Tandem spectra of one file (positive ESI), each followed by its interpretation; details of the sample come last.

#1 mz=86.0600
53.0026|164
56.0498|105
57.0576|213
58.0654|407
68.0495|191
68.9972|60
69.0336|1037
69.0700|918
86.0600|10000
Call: Likely formula C4H7NO ([M+H]+, ion C4H8NO+). (p = 0.95). RT = 0.2 min.
Structure candidates, most likely first: 2-Pyrrolidinone, OC1=NCCC1 as [M+H]+: 0.06; gamma-Aminobutyric acid, NCCCC(=O)O as [M+H-H2O]+: 0.04; none of these: 0.90
Assigned peaks: m/z 56.0498 C3H6N+; m/z 58.0654 C3H8N+; m/z 68.0495 C4H6N+; m/z 69.0336 C4H5O+; m/z 86.0600 C4H8NO+ (precursor)

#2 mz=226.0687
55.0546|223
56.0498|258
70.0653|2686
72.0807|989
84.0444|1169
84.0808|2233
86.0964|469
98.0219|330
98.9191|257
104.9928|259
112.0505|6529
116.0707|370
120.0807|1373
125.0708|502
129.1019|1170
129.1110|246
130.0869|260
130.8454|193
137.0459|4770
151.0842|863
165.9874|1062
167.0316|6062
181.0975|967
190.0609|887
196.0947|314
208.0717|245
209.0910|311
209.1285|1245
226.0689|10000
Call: The ion is C8H13NNaO5+. This ion alone may not settle the call. (p = 0.97). RT = 0.3 min.
Assigned peaks: m/z 70.0653 C4H8N+; m/z 72.0807 C4H10N+; m/z 84.0444 C4H6NO+; m/z 84.0808 C5H10N+; m/z 86.0964 C5H12N+; m/z 98.0219 C2H5NNaO2+; m/z 116.0707 C5H10NO2+; m/z 167.0316 C6H8NaO4+; m/z 226.0689 C8H13NNaO5+ (precursor)

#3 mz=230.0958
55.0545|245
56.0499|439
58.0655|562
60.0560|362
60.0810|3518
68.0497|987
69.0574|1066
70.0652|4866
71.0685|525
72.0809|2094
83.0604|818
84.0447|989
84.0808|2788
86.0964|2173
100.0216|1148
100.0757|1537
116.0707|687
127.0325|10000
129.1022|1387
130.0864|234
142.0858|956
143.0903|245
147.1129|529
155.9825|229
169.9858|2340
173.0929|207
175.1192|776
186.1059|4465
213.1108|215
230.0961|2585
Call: The ion is C9H16N3O2S+. Likely class: Carboxylic acids and derivatives. (p = 1.00). RT = 0.4 min.
Assigned peaks: m/z 56.0499 C3H6N+; m/z 58.0655 C3H8N+; m/z 60.0810 C3H10N+; m/z 68.0497 C4H6N+; m/z 70.0652 C4H8N+; m/z 72.0809 C4H10N+; m/z 83.0604 C4H7N2+; m/z 84.0447 C4H6NO+; m/z 84.0808 C5H10N+; m/z 86.0964 C5H12N+; m/z 100.0216 C4H6NS+; m/z 100.0757 C5H10NO+; m/z 116.0707 C5H10NO2+; m/z 127.0325 C5H7N2S+; m/z 129.1022 C6H13N2O+; m/z 142.0858 C7H12NO2+; m/z 186.1059 C8H16N3S+; m/z 230.0961 C9H16N3O2S+ (precursor)

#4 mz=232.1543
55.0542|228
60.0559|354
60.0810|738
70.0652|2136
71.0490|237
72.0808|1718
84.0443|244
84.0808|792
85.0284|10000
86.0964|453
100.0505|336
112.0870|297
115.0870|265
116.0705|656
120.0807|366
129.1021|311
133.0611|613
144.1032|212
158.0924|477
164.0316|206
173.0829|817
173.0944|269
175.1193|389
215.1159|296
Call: The ion is C11H22NO4+. Likely class: Fatty Acyls. (p = 1.00). RT = 0.5 min.
Assigned peaks: m/z 60.0810 C3H10N+; m/z 70.0652 C4H8N+; m/z 72.0808 C4H10N+; m/z 84.0808 C5H10N+; m/z 85.0284 C4H5O2+; m/z 86.0964 C5H12N+; m/z 116.0705 C5H10NO2+

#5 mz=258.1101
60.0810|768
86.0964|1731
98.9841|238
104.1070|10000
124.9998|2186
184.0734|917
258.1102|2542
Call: Unknown. RT = 0.6 min

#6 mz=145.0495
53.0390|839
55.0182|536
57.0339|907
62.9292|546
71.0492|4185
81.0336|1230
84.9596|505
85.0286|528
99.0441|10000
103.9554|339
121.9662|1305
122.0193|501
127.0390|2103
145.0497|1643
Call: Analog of 5-Hydroxymethyl-2-furancarboxaldehyde (O=Cc1ccc(CO)o1); mass difference +18.0106, +H2O. Ion formula C6H9O4+. Probably water added: a hydrated form, or a less dehydrated ion of the same compound; the site is not known. The formula is firmer than the structure. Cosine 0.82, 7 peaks. RT = 1.5 min.
Assigned peaks: m/z 53.0390 C4H5+; m/z 57.0339 C3H5O+; m/z 71.0492 C4H7O+; m/z 81.0336 C5H5O+; m/z 99.0441 C5H7O2+; m/z 127.0390 C6H7O3+; m/z 145.0497 C6H9O4+ (precursor)

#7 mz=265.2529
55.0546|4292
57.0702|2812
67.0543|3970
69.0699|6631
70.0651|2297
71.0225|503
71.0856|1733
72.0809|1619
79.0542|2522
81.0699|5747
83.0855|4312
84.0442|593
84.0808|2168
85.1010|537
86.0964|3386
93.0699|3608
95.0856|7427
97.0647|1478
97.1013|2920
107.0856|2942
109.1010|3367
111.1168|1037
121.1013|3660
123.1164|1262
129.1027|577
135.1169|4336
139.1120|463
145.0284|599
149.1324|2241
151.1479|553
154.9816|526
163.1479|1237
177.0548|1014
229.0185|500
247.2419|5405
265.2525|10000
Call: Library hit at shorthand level: FA 18:1 | C18H34O2 | [M+H-H2O]+. (fatty acid). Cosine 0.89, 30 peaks. RT = 1.8 min.
Assigned peaks: m/z 55.0546 C4H7+; m/z 57.0702 C4H9+; m/z 67.0543 C5H7+; m/z 69.0699 C5H9+; m/z 71.0856 C5H11+; m/z 79.0542 C6H7+; m/z 81.0699 C6H9+; m/z 83.0855 C6H11+; m/z 85.1010 C6H13+; m/z 93.0699 C7H9+; m/z 95.0856 C7H11+; m/z 97.0647 C6H9O+; m/z 97.1013 C7H13+; m/z 107.0856 C8H11+; m/z 109.1010 C8H13+; m/z 111.1168 C8H15+; m/z 121.1013 C9H13+; m/z 123.1164 C9H15+; m/z 135.1169 C10H15+; m/z 139.1120 C9H15O+; m/z 149.1324 C11H17+; m/z 151.1479 C11H19+; m/z 163.1479 C12H19+; m/z 247.2419 C18H31+; m/z 265.2525 C18H33O+ (precursor)

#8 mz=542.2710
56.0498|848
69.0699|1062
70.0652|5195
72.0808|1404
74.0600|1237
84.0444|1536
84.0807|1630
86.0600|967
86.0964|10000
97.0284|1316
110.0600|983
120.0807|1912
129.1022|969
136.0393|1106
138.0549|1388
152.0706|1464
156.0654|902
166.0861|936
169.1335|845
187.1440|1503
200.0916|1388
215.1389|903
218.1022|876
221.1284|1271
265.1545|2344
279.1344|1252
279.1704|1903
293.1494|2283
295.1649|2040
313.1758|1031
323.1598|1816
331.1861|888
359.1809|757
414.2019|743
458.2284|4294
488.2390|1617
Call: Likely formula C25H39N3O10 ([M+H]+, ion C25H40N3O10+). Likely class: Carboxylic acids and derivatives. (p = 0.91). RT = 2.3 min.
Structure candidates for C25H39N3O10 [M+H]+, most likely first: CCC(C)C(NC(=O)C(NCC(=O)C(O)C(O)C(O)CO)C(C)O)C(=O)NC(Cc1ccccc1)C(=O)O (in silico): 0.17; none of these: 0.83
Assigned peaks: m/z 56.0498 C3H6N+; m/z 69.0699 C5H9+; m/z 70.0652 C4H8N+; m/z 72.0808 C4H10N+; m/z 74.0600 C3H8NO+; m/z 84.0444 C4H6NO+; m/z 84.0807 C5H10N+; m/z 86.0600 C4H8NO+; m/z 86.0964 C5H12N+; m/z 97.0284 C5H5O2+; m/z 110.0600 C6H8NO+; m/z 120.0807 C8H10N+; m/z 129.1022 C6H13N2O+; m/z 136.0393 C7H6NO2+; m/z 138.0549 C7H8NO2+; m/z 152.0706 C8H10NO2+; m/z 156.0654 C7H10NO3+; m/z 166.0861 C9H12NO2+; m/z 169.1335 C9H17N2O+; m/z 187.1440 C9H19N2O2+; m/z 200.0916 C9H14NO4+; m/z 215.1389 C10H19N2O3+; m/z 218.1022 C9H16NO5+; m/z 221.1284 C12H17N2O2+; m/z 265.1545 C14H21N2O3+; m/z 279.1344 C14H19N2O4+; m/z 279.1704 C15H23N2O3+; m/z 293.1494 C15H21N2O4+; m/z 295.1649 C15H23N2O4+; m/z 313.1758 C15H25N2O5+; m/z 323.1598 C16H23N2O5+; m/z 331.1861 C15H27N2O6+; m/z 359.1809 C16H27N2O7+; m/z 414.2019 C22H28N3O5+; m/z 458.2284 C24H32N3O6+; m/z 488.2390 C25H34N3O7+

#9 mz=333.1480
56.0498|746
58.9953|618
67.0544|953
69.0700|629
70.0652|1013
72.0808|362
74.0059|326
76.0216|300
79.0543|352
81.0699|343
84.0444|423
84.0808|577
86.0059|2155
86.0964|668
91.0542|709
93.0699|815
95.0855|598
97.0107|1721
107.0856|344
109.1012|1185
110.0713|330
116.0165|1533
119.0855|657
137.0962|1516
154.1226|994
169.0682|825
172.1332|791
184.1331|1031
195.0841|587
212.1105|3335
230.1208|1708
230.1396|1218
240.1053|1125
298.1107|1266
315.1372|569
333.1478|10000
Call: Tentative composition C14H25N2O5S+. (p = 0.84). RT = 2.3 min.
Assigned peaks: m/z 56.0498 C3H6N+; m/z 58.9953 C2H3S+; m/z 67.0544 C5H7+; m/z 69.0700 C5H9+; m/z 70.0652 C4H8N+; m/z 72.0808 C4H10N+; m/z 74.0059 C2H4NS+; m/z 76.0216 C2H6NS+; m/z 79.0543 C6H7+; m/z 81.0699 C6H9+; m/z 84.0444 C4H6NO+; m/z 84.0808 C5H10N+; m/z 86.0059 C3H4NS+; m/z 86.0964 C5H12N+; m/z 91.0542 C7H7+; m/z 93.0699 C7H9+; m/z 95.0855 C7H11+; m/z 97.0107 C5H5S+; m/z 107.0856 C8H11+; m/z 109.1012 C8H13+; m/z 116.0165 C4H6NOS+; m/z 119.0855 C9H11+; m/z 137.0962 C9H13O+; m/z 154.1226 C9H16NO+; m/z 169.0682 C9H13OS+; m/z 172.1332 C9H18NO2+; m/z 184.1331 C10H18NO2+; m/z 195.0841 C11H15OS+; m/z 212.1105 C11H18NOS+; m/z 230.1208 C11H20NO2S+; m/z 230.1396 C11H20NO4+; m/z 240.1053 C12H18NO2S+; m/z 298.1107 C14H20NO4S+; m/z 315.1372 C14H23N2O4S+; m/z 333.1478 C14H25N2O5S+ (precursor)

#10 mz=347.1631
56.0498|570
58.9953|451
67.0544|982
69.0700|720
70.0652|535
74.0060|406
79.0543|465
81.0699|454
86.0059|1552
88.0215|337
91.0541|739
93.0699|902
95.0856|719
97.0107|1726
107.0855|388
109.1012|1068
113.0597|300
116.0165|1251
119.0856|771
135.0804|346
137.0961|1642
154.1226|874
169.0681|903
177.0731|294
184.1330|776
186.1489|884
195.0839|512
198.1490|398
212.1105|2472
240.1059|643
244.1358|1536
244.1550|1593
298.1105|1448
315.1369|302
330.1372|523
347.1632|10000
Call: Level 4: C15H26N2O5S | [M+H]+. RT = 2.5 min.
Assigned peaks: m/z 56.0498 C3H6N+; m/z 58.9953 C2H3S+; m/z 67.0544 C5H7+; m/z 69.0700 C5H9+; m/z 70.0652 C4H8N+; m/z 74.0060 C2H4NS+; m/z 79.0543 C6H7+; m/z 81.0699 C6H9+; m/z 86.0059 C3H4NS+; m/z 88.0215 C3H6NS+; m/z 91.0541 C7H7+; m/z 93.0699 C7H9+; m/z 95.0856 C7H11+; m/z 97.0107 C5H5S+; m/z 107.0855 C8H11+; m/z 109.1012 C8H13+; m/z 113.0597 C6H9O2+; m/z 116.0165 C4H6NOS+; m/z 119.0856 C9H11+; m/z 135.0804 C9H11O+; m/z 137.0961 C9H13O+; m/z 154.1226 C9H16NO+; m/z 169.0681 C9H13OS+; m/z 177.0731 C11H13S+; m/z 184.1330 C10H18NO2+; m/z 186.1489 C10H20NO2+; m/z 195.0839 C11H15OS+; m/z 198.1490 C11H20NO2+; m/z 212.1105 C11H18NOS+; m/z 240.1059 C12H18NO2S+; m/z 244.1358 C12H22NO2S+; m/z 244.1550 C12H22NO4+; m/z 298.1105 C14H20NO4S+; m/z 315.1369 C14H23N2O4S+; m/z 330.1372 C15H24NO5S+; m/z 347.1632 C15H27N2O5S+ (precursor)

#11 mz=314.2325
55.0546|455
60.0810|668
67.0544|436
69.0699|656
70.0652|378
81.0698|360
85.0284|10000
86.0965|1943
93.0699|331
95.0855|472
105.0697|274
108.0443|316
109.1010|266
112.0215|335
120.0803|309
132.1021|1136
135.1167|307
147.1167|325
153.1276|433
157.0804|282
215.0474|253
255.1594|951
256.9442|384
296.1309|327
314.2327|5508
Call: Fragments are those of a acylcarnitine. Mass fits CAR 10:1, C17H31NO4, as [M+H]+. The chain is known only by its carbons and double bonds. RT = 2.6 min.
Assigned peaks: m/z 55.0546 C4H7+; m/z 60.0810 C3H10N+; m/z 67.0544 C5H7+; m/z 69.0699 C5H9+; m/z 85.0284 C4H5O2+; m/z 86.0965 C5H12N+; m/z 95.0855 C7H11+; m/z 132.1021 C6H14NO2+; m/z 153.1276 C10H17O+; m/z 255.1594 C14H23O4+; m/z 314.2327 C17H32NO4+ (precursor)

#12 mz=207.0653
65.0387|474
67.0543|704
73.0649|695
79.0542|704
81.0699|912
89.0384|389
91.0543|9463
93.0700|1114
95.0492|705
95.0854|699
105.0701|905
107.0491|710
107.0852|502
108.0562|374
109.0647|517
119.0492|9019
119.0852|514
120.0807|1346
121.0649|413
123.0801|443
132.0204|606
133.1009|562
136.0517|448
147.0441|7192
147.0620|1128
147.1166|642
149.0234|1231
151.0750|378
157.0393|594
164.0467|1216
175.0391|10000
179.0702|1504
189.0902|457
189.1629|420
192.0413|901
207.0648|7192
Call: Level 4: C11H11O4+. RT = 2.6 min.
Assigned peaks: m/z 65.0387 C5H5+; m/z 67.0543 C5H7+; m/z 79.0542 C6H7+; m/z 91.0543 C7H7+; m/z 93.0700 C7H9+; m/z 95.0492 C6H7O+; m/z 105.0701 C8H9+; m/z 107.0491 C7H7O+; m/z 107.0852 C8H11+; m/z 109.0647 C7H9O+; m/z 119.0492 C8H7O+; m/z 119.0852 C9H11+; m/z 121.0649 C8H9O+; m/z 123.0801 C8H11O+; m/z 147.0441 C9H7O2+; m/z 149.0234 C8H5O3+; m/z 164.0467 C9H8O3+•; m/z 175.0391 C10H7O3+; m/z 179.0702 C10H11O3+; m/z 207.0648 C11H11O4+ (precursor)

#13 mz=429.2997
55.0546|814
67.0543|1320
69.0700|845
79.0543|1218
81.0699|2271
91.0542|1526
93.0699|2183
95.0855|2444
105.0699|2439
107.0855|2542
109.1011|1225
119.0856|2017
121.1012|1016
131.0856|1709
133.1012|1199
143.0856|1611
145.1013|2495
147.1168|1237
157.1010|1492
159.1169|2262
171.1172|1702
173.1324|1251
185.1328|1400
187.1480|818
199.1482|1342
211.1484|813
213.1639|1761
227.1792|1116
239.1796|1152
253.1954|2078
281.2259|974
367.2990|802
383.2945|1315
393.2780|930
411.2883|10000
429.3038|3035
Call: The ion is C27H41O4+. Likely class: Steroids and steroid derivatives. (p = 1.00). RT = 2.8 min.
Assigned peaks: m/z 55.0546 C4H7+; m/z 67.0543 C5H7+; m/z 69.0700 C5H9+; m/z 79.0543 C6H7+; m/z 81.0699 C6H9+; m/z 91.0542 C7H7+; m/z 93.0699 C7H9+; m/z 95.0855 C7H11+; m/z 105.0699 C8H9+; m/z 107.0855 C8H11+; m/z 109.1011 C8H13+; m/z 119.0856 C9H11+; m/z 121.1012 C9H13+; m/z 131.0856 C10H11+; m/z 133.1012 C10H13+; m/z 143.0856 C11H11+; m/z 145.1013 C11H13+; m/z 147.1168 C11H15+; m/z 157.1010 C12H13+; m/z 159.1169 C12H15+; m/z 171.1172 C13H15+; m/z 173.1324 C13H17+; m/z 185.1328 C14H17+; m/z 187.1480 C14H19+; m/z 199.1482 C15H19+; m/z 211.1484 C16H19+; m/z 213.1639 C16H21+; m/z 227.1792 C17H23+; m/z 239.1796 C18H23+; m/z 253.1954 C19H25+; m/z 281.2259 C21H29+; m/z 367.2990 C26H39O+; m/z 383.2945 C26H39O2+; m/z 393.2780 C27H37O2+; m/z 411.2883 C27H39O3+; m/z 429.3038 C27H41O4+ (precursor)

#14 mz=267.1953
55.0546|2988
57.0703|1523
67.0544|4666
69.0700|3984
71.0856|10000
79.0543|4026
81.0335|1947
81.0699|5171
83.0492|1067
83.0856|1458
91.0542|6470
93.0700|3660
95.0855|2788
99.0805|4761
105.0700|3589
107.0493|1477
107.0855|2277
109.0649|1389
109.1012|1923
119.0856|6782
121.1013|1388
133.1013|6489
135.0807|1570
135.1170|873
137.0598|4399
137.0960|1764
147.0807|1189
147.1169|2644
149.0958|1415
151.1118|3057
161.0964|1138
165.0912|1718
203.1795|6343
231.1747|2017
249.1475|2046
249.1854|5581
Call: Level 3: related to FA 18:3;O, with -C2H4 (-28.0313 Da). Ion C16H27O3+, neutral C16H26O3. Most simply C2H4 fewer (chain two carbons shorter), position undetermined. Treat the relationship as a lead only. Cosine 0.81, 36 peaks. RT = 2.9 min.
Assigned peaks: m/z 55.0546 C4H7+; m/z 57.0703 C4H9+; m/z 67.0544 C5H7+; m/z 69.0700 C5H9+; m/z 71.0856 C5H11+; m/z 79.0543 C6H7+; m/z 81.0335 C5H5O+; m/z 81.0699 C6H9+; m/z 83.0492 C5H7O+; m/z 83.0856 C6H11+; m/z 91.0542 C7H7+; m/z 93.0700 C7H9+; m/z 95.0855 C7H11+; m/z 99.0805 C6H11O+; m/z 105.0700 C8H9+; m/z 107.0493 C7H7O+; m/z 107.0855 C8H11+; m/z 109.0649 C7H9O+; m/z 109.1012 C8H13+; m/z 119.0856 C9H11+; m/z 121.1013 C9H13+; m/z 133.1013 C10H13+; m/z 135.0807 C9H11O+; m/z 135.1170 C10H15+; m/z 137.0960 C9H13O+; m/z 147.1169 C11H15+; m/z 151.1118 C10H15O+; m/z 249.1854 C16H25O2+

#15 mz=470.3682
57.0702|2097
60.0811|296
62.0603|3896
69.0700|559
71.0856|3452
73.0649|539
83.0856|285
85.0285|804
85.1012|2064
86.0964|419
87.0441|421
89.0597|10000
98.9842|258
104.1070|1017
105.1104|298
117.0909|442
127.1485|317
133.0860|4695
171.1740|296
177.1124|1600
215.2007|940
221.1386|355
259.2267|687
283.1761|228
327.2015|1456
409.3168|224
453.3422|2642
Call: The ion is C23H52NO8+. Likely class: Organooxygen compounds. (p = 0.98). RT = 2.9 min.
Assigned peaks: m/z 57.0702 C4H9+; m/z 69.0700 C5H9+; m/z 71.0856 C5H11+; m/z 73.0649 C4H9O+; m/z 85.0285 C4H5O2+; m/z 85.1012 C6H13+; m/z 87.0441 C4H7O2+; m/z 89.0597 C4H9O2+; m/z 117.0909 C6H13O2+; m/z 133.0860 C6H13O3+; m/z 177.1124 C8H17O4+; m/z 215.2007 C13H27O2+; m/z 327.2015 C14H31O8+; m/z 453.3422 C23H49O8+

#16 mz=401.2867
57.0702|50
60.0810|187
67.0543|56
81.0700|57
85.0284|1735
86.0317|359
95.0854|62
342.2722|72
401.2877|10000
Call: Likely formula C20H42O6 ([M+Na]+, ion C20H42NaO6+). Likely class: Organooxygen compounds. This ion alone may not settle the call. (p = 0.92). RT = 3.0 min.
Assigned peaks: m/z 85.0284 C4H5O2+; m/z 401.2877 C20H42NaO6+ (precursor)

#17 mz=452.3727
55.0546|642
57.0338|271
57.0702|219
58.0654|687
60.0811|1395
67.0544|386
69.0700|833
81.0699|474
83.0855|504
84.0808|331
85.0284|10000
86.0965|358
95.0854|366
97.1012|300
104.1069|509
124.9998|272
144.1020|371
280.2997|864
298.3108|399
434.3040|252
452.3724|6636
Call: The ion is C27H50NO4+. Likely class: Fatty Acyls. (p = 1.00). RT = 3.0 min.
Assigned peaks: m/z 55.0546 C4H7+; m/z 58.0654 C3H8N+; m/z 60.0811 C3H10N+; m/z 69.0700 C5H9+; m/z 81.0699 C6H9+; m/z 83.0855 C6H11+; m/z 85.0284 C4H5O2+; m/z 104.1069 C5H14NO+; m/z 280.2997 C19H38N+; m/z 452.3724 C27H50NO4+ (precursor)

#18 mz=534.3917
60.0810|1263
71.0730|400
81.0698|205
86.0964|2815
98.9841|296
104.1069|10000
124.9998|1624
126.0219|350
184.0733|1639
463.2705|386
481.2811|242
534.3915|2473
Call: The ion is C28H57NO6P+. Likely class: Glycerophospholipids. (p = 0.99). RT = 3.1 min.
Assigned peaks: m/z 60.0810 C3H10N+; m/z 86.0964 C5H12N+; m/z 104.1069 C5H14NO+; m/z 124.9998 C2H6O4P+; m/z 184.0733 C5H15NO4P+; m/z 534.3915 C28H57NO6P+ (precursor)

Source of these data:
Organism: Mus musculus
Mass spectrometer: Q Exactive
Health: Chagas disease
Setting: ileum
Time: 12 days post infection
Treatment: Trypanosoma cruzi infection
Method: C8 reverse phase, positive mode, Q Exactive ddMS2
Distance from anus: 10 cm
Material: small intestine tissue
Dataset: Mice GIMap Small-Intestine Positive
MassIVE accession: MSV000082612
